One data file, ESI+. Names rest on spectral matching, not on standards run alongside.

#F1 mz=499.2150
99.0426:0.01
103.0397:0.01
127.0387:0.01 "C6H7O3+"
145.0471:0.01
177.0568:0.01
237.0261:0.01
309.1414:0.01
327.1428:0.01
329.0829:0.02
347.0895:0.01
355.1709:0.06
356.1786:0.01
397.1836:0.02
411.1644:0.01
437.2153:0.19 "C21H34NaO8+"
438.2169:0.04
439.1948:0.07
440.1964:0.02
481.2087:0.02
482.2130:0.01
483.2099:0.01
499.2152:1.00 "C22H36NaO11+ (precursor)"
Assignment: C22H36NaO11+; most likely C22H36O11 as [M+Na]+. No structure assigned. (p = 0.98). Retention time: 263 s.
Possible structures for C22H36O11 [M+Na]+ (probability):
CC(O)(CC(=O)O)CC(=O)OCC1OC(OC2CC3C(O)CC2(C)C3(C)C)C(O)C(O)C1O 0.21
something else 0.79

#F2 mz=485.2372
85.0288:0.11 "C4H5O2+"
97.0277:0.09 "C5H5O2+"
109.0280:0.13 "C6H5O2+"
109.0985:0.10 "C8H13+"
119.0849:0.11 "C9H11+"
121.1014:0.16 "C9H13+"
127.0377:0.27 "C6H7O3+"
133.0996:0.09 "C10H13+"
135.1154:0.16 "C10H15+"
139.1095:0.13 "C9H15O+"
145.0487:0.14 "C6H9O4+"
145.0969:0.08
149.0947:0.18 "C10H13O+"
151.1112:0.27 "C10H15O+"
163.1119:0.12 "C11H15O+"
219.1724:0.19 "C15H23O+"
231.0482:0.11 "C9H11O7+"
237.1829:1.00 "C15H25O2+"
238.1864:0.19
397.2227:0.08 "C21H33O7+"
439.2316:0.28 "C23H35O8+"
483.2202:0.55
Assignment: C24H37O10+; most likely C24H36O10 as [M+H]+. No structure assigned. (p = 0.93). Retention time: 268 s.

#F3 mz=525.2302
147.0452:0.02
227.0553:0.03 "C10H11O6+"
271.0439:0.08 "C11H11O8+"
277.1772:0.03
287.0340:0.05
289.0509:0.16
421.2236:0.03 "C23H33O7+"
439.2298:0.20
463.2300:0.08 "C23H36NaO8+"
481.2396:0.46 "C23H38NaO9+"
482.2483:0.11
483.2566:0.02
507.2180:0.09 "C24H36NaO10+"
508.2251:0.03
525.2299:1.00 "C24H38NaO11+ (precursor)"
Assignment: C24H38NaO11+; most likely C24H38O11 as [M+Na]+. No structure assigned. (p = 0.97). Retention time: 268 s.

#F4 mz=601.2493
99.0454:0.03
103.0390:0.04
109.0271:0.11 "C6H5O2+"
121.0998:0.04 "C9H13+"
127.0381:0.39 "C6H7O3+"
133.0999:0.04 "C10H13+"
137.0947:0.17 "C9H13O+"
145.0491:0.10 "C6H9O4+"
149.0955:0.04 "C10H13O+"
149.1290:0.12
151.1109:0.25 "C10H15O+"
159.0266:0.05 "C6H7O5+"
165.1257:0.26 "C11H17O+"
187.0580:0.09 "C8H11O5+"
191.1415:0.11 "C13H19O+"
193.1573:0.08 "C13H21O+"
209.1526:1.00 "C13H21O2+"
210.1557:0.15
213.0377:0.05 "C9H9O6+"
231.0482:0.12 "C9H11O7+"
273.0605:0.04 "C11H13O8+"
291.0697:0.05 "C11H15O9+"
Assignment: C28H41O14+; most likely C28H40O14 as [M+H]+. No structure assigned. (p = 0.94). Retention time: 269 s.
Possible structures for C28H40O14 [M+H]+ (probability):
CC1=CC(=O)CC(C)(C)C1C=CC(C)OC1OC(COC(=O)CC(=O)O)C(O)C(OC(=O)CC(C)(O)CC(=O)O)C1O (in silico) 0.11
something else 0.89

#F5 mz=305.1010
131.0469:0.05 "C9H7O+"
147.0433:0.14 "C9H7O2+"
159.0433:0.06 "C10H7O2+"
175.0374:0.02 "C10H7O3+"
203.0325:1.00 "C11H7O4+ (piece *Oc1c2ccoc2cc2oc(=O)ccc12)"
204.0354:0.11
305.0999:0.05 "C16H17O6+ (precursor)"
Assignment: C16H16O6, seen as [M+H]+. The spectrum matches Oxypeucedanin, CC(C)(O)C(O)COc1c2ccoc2cc2oc(=O)ccc12 (MSI level 2). Class: Phenylpropanoids and polyketides / Coumarins and derivatives. Retention time: 271 s.

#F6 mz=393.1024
81.0335:0.07 "C5H5O+"
85.0291:0.09 "C4H5O2+"
97.0264:0.08 "C5H5O2+"
99.0430:0.22 "C5H7O2+"
103.0385:0.14 "C4H7O3+"
109.0275:0.33 "C6H5O2+"
110.0307:0.04
127.0373:1.00 "C6H7O3+"
129.0160:0.16 "C5H5O4+"
145.0450:0.12
213.0419:0.10
253.0649:0.05
Assignment: Ion formula C15H21O12+; adduct and structure open. (p = 0.98). Retention time: 274 s.

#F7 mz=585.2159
127.0373:0.02
177.0545:0.02
185.0429:0.03
207.0623:0.05
347.0974:0.05 "C14H19O10+"
371.0951:0.04
379.1744:0.04
397.1835:0.04
415.0856:0.03
439.1967:0.02 "C22H31O9+"
479.2241:0.11 "C23H36NaO9+"
480.2252:0.02
481.2013:0.05
499.2150:0.07
500.2200:0.02
523.2114:0.04 "C24H36NaO11+"
541.2259:0.54 "C24H38NaO12+"
542.2292:0.15
543.2280:0.04
567.1997:0.02 "C25H36NaO13+"
583.2764:0.06
585.2159:1.00 "C25H38NaO14+ (precursor)"
Assignment: C25H38NaO14+; most likely C25H38O14 as [M+Na]+. No structure assigned. (p = 0.97). Retention time: 275 s.

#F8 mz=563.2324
85.0285:0.07 "C4H5O2+"
97.0280:0.09 "C5H5O2+"
99.0443:0.08 "C5H7O2+"
103.0383:0.10 "C4H7O3+"
109.0277:0.34 "C6H5O2+"
127.0381:1.00 "C6H7O3+"
128.0418:0.11
135.1160:0.24 "C10H15+"
145.0484:0.18 "C6H9O4+"
147.0282:0.15 "C5H7O5+"
153.1261:0.07 "C10H17O+"
193.0521:0.07
207.0658:0.12 "C11H11O4+"
213.0393:0.18 "C9H9O6+"
231.0494:0.22 "C9H11O7+"
273.0580:0.17 "C11H13O8+"
291.0674:0.11 "C11H15O9+"
339.0703:0.10
357.0813:0.08 "C15H17O10+"
375.0968:0.14
393.1019:0.07 "C15H21O12+"
561.2319:0.17
Assignment: C25H39O14+; most likely C25H38O14 as [M+H]+. No structure assigned. (p = 0.94). Retention time: 277 s.

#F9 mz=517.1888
99.0429:0.02
127.0386:0.05 "C6H7O3+"
185.0423:0.14
311.1460:0.07
321.1192:0.04 "C13H21O9+"
329.1541:0.09
363.1304:0.03
369.1888:0.03
373.1454:0.04
411.1977:0.27 "C19H32NaO8+"
412.2024:0.07
413.1794:0.11
414.1839:0.03
415.0893:0.02
431.1891:0.13
432.1933:0.03
455.1853:0.11 "C20H32NaO10+"
456.1943:0.03
473.1985:0.74 "C20H34NaO11+"
474.2029:0.16
475.2047:0.05
517.1881:1.00 "C21H34NaO13+ (precursor)"
Assignment: C21H34NaO13+; most likely C21H34O13 as [M+Na]+. No structure assigned. (p = 0.97). Retention time: 277 s.

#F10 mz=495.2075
85.0280:0.07 "C4H5O2+"
97.0286:0.07 "C5H5O2+"
99.0434:0.11 "C5H7O2+"
103.0386:0.12 "C4H7O3+"
105.0180:0.03
109.0272:0.26 "C6H5O2+"
127.0380:1.00 "C6H7O3+"
128.0411:0.08
129.0174:0.05 "C5H5O4+"
145.0481:0.19 "C6H9O4+"
147.0274:0.05 "C5H7O5+"
159.0268:0.04
169.0482:0.04 "C8H9O4+"
187.0592:0.06 "C8H11O5+"
213.0380:0.14 "C9H9O6+"
231.0483:0.21 "C9H11O7+"
253.0696:0.04
273.0588:0.07 "C11H13O8+"
291.0697:0.05 "C11H15O9+"
339.0718:0.04
357.0814:0.03
375.0916:0.04
Assignment: C21H35O13+; most likely C21H34O13 as [M+H]+. No structure assigned. (p = 0.98). Retention time: 278 s.

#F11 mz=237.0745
107.0458:0.02
133.0278:0.05 "C8H5O2+"
135.0445:0.03
137.0204:0.03
147.0087:0.04
151.0377:0.12 "C8H7O3+"
161.0219:0.03
163.0384:0.03
165.0142:0.02
177.0160:0.03
178.0235:0.08
179.0330:0.14 "C9H7O4+"
191.0322:0.25 "C10H7O4+"
193.0485:0.45 "C10H9O4+"
194.0539:0.08
207.0275:1.00 "C10H7O5+"
208.0325:0.11
221.0442:0.13 "C11H9O5+"
222.0506:0.27
223.0542:0.05
225.0393:0.04
237.0722:0.17 "C12H13O5+ (precursor)"
Assignment: C12H13O5+; most likely C12H12O5 as [M+H]+. No structure assigned. Class: Coumarins and derivatives. (p = 1.00). Retention time: 286 s.
Possible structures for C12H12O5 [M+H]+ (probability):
5,7,8-Trimethoxycoumarin, COc1cc(OC)c2ccc(=O)oc2c1OC 0.26
5,6,7-Trimethoxycoumarin, COc1cc2oc(=O)ccc2c(OC)c1OC 0.14
5,6,7-trimethoxyisochromen-1-one, COc1cc2c(=O)occc2c(OC)c1OC 0.03
something else 0.57

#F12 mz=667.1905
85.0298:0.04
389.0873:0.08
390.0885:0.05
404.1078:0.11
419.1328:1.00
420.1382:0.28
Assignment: C30H35O17+; most likely C30H34O17 as [M+H]+. No structure assigned. Class: Flavonoids. (p = 0.98). Retention time: 298 s.

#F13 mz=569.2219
185.0442:0.05 "C8H9O5+"
245.0571:0.06
327.1064:0.08
347.0981:0.08 "C14H19O10+"
371.0933:0.11
389.1064:0.40
390.1095:0.16
433.0937:1.00
434.1006:0.21
567.1882:0.07
569.2181:0.11 "C25H38NaO13+ (precursor)"
Assignment: C25H38NaO13+; most likely C25H38O13 as [M+Na]+. No structure assigned. (p = 0.96). Retention time: 302 s.

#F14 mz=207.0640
91.0540:0.13
118.0405:0.07
121.0275:0.09 "C7H5O2+"
121.0638:0.36 "C8H9O+"
133.0274:0.07 "C8H5O2+"
133.0634:0.06 "C9H9O+"
134.0348:0.08
135.0427:0.13 "C8H7O2+"
136.0499:0.06
146.0351:0.10
148.0505:0.19
149.0221:0.71 "C8H5O3+"
151.0742:0.29 "C9H11O2+"
162.0301:0.11
163.0378:0.48 "C9H7O3+"
163.0743:0.17 "C10H11O2+"
164.0455:0.81
165.0487:0.06
191.0326:0.16 "C10H7O4+"
192.0405:1.00
193.0440:0.09
207.0639:1.00 "C11H11O4+ (precursor)"
Assignment: Level 2: Citropten | C11H10O4 | [M+H]+ | COc1cc(OC)c2ccc(=O)oc2c1. Class: Phenylpropanoids and polyketides / Coumarins and derivatives. Retention time: 304 s.

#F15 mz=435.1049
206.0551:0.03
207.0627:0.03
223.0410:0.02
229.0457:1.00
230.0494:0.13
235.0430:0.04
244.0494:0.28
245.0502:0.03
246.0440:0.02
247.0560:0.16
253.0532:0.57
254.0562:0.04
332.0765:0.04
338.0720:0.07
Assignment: Ion formula C22H20NaO8+; adduct and structure open. (p = 0.99). Retention time: 305 s.

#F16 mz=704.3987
86.0963:0.28 "C5H12N+"
185.0893:0.26
221.1261:0.35 "C12H17N2O2+"
249.1231:0.42
256.1280:0.27
284.1958:0.26
306.1439:1.00
318.1794:0.42
332.1598:0.24
389.1833:0.25
391.2325:0.37
407.1918:0.31
419.2278:0.37
460.2178:0.26 "C22H30N5O6+"
478.2292:0.24 "C22H32N5O7+"
520.2758:0.25 "C25H38N5O7+"
555.2905:0.24
563.3209:0.33
573.3017:0.56
591.3131:0.54
686.3879:0.49 "C34H52N7O8+"
704.3967:0.33 "C34H54N7O9+ (precursor)"
Assignment: C34H54N7O9+; most likely C34H53N7O9 as [M+H]+. No structure assigned. Class: Carboxylic acids and derivatives. (p = 0.99). Retention time: 310 s.

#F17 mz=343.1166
153.0172:0.02 "C7H5O4+"
181.0113:0.03 "C8H5O5+"
285.0744:0.07 "C16H13O5+"
313.0694:1.00 "C17H13O6+"
314.0729:0.18
315.0746:0.03
327.0853:0.02 "C18H15O6+"
328.0928:0.09
343.1163:0.39 "C19H19O6+ (precursor)"
Assignment: Level 2: 6-Demethoxytangeretin | C19H18O6 | [M+H]+ | c1cc(OC)ccc1-c1cc(=O)c2c(OC)cc(OC)c(OC)c2o1. (Phenylpropanoids and polyketides > Flavonoids). Retention time: 330 s.

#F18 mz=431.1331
301.0728:0.04
355.0807:0.05 "C19H15O7+"
373.0895:0.04
383.0770:0.08 "C20H15O8+"
386.0613:0.03
387.1047:0.02
401.0858:1.00 "C20H17O9+"
402.0880:0.25
403.0898:0.05
415.1038:0.02
416.1076:0.09
417.1111:0.03
431.1320:0.33 "C22H23O9+ (precursor)"
Assignment: C22H23O9+; most likely C22H22O9 as [M+H]+. No structure assigned. (p = 0.99). Retention time: 333 s.
Possible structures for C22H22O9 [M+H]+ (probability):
COc1ccc2c(c1OC)COc1c-2oc2c(OC)c(OC)c(OC)c(OC)c2c1=O 0.25
COc1cc2c(cc1OC)-c1oc3c(OC)c(OC)c(OC)c(OC)c3c(=O)c1OC2 0.07
something else 0.68

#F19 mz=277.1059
121.0637:0.03
137.0587:0.17 "C8H9O2+"
149.0581:0.16 "C9H9O2+"
165.0525:0.02
192.0397:0.02
193.0481:1.00 "C10H9O4+"
194.0526:0.09
277.1052:0.07 "C15H17O5+ (precursor)"
Assignment: C15H17O5+; most likely C15H16O5 as [M+H]+. No structure assigned. Class: Coumarins and derivatives. (p = 0.97). Retention time: 336 s.
Possible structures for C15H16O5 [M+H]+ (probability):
7-(2-hydroxy-3-methylbut-3-enoxy)-6-methoxychromen-2-one, C=C(C)C(O)COc1cc2oc(=O)ccc2cc1OC 0.07
7-[(3,3-dimethyloxiran-2-yl)methoxy]-6-methoxychromen-2-one, COc1cc2ccc(=O)oc2cc1OCC1OC1(C)C 0.04
something else 0.89

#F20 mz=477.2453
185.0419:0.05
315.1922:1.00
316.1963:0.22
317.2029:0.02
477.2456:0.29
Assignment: C24H38NaO8+; most likely C24H38O8 as [M+Na]+. No structure assigned. (p = 0.99). Retention time: 337 s.

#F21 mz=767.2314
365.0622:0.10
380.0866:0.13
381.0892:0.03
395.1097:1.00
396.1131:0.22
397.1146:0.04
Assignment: Ion formula C40H40NaO14+; adduct and structure open. Class: Flavonoids. (p = 1.00). Retention time: 363 s.

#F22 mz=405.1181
327.0849:0.02
340.0572:0.02
355.0796:0.08 "C19H15O7+"
356.0845:0.03
357.0597:0.03
358.0692:0.03
373.0219:0.02
373.0909:1.00 "C19H17O8+"
374.0952:0.27
375.0966:0.06
387.1098:0.04
388.1154:0.14
389.1173:0.04
403.1374:0.23
Assignment: C20H21O9+; most likely C20H20O9 as [M+H]+. No structure assigned. Class: Flavonoids. (p = 0.94). Retention time: 374 s.

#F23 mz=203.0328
91.0543:0.20
119.0492:0.16 "C8H7O+"
131.0480:0.24 "C9H7O+"
147.0428:1.00 "C9H7O2+"
148.0439:0.17
159.0440:0.10 "C10H7O2+"
175.0343:0.03
203.0328:0.37 "C11H7O4+ (precursor)"
Assignment: Ion formula C11H7O4+; adduct and structure open. (p = 1.00). Retention time: 397 s.

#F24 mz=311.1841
137.0592:0.03
138.0654:0.03
147.0420:0.04
147.0793:0.07 "C10H11O+"
148.0502:0.14
149.0549:0.03
151.0729:0.14 "C9H11O2+"
153.0526:0.08 "C8H9O3+"
163.0742:0.15 "C10H11O2+"
164.0793:0.03
165.0527:0.04 "C9H9O3+"
166.0625:0.08
168.0758:0.06
177.0891:0.09 "C11H13O2+"
178.0965:0.60
179.0676:0.10 "C10H11O3+"
179.1012:0.09
181.0846:1.00 "C10H13O3+"
182.0880:0.11
194.0908:0.19
195.0966:0.03
209.1165:0.22 "C12H17O3+"
Assignment: C17H27O5+; most likely C17H26O5 as [M+H]+. No structure assigned. (p = 0.96). Retention time: 404 s.
Possible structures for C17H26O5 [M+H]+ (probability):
COc1cc(CCCOC(=O)CC(C)C)cc(OC)c1OC (in silico) 0.13
CCC(C)C(=O)OCCCc1cc(OC)c(OC)c(OC)c1 (in silico) 0.04
something else 0.83

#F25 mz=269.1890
69.0709:0.03
81.0700:0.11 "C6H9+"
95.0850:0.07 "C7H11+"
115.0543:0.15 "C9H7+"
116.0615:0.02
117.0696:0.25 "C9H9+"
118.0742:0.03
129.0685:0.05 "C10H9+"
145.0636:1.00 "C10H9O+"
146.0663:0.08
157.0606:0.03
171.0802:0.03
203.0308:0.04
Assignment: Ion formula C19H25O+; adduct and structure open. (p = 0.97). Retention time: 406 s.

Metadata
Source given for the study: food metagenome
Mass spectrometer: maXis
Material: meyer lemon peel only; Organic, USA; washed; (Jimbos)
Method: dilution 1x
Dataset: GFOP - subsets - Qemistree
Repository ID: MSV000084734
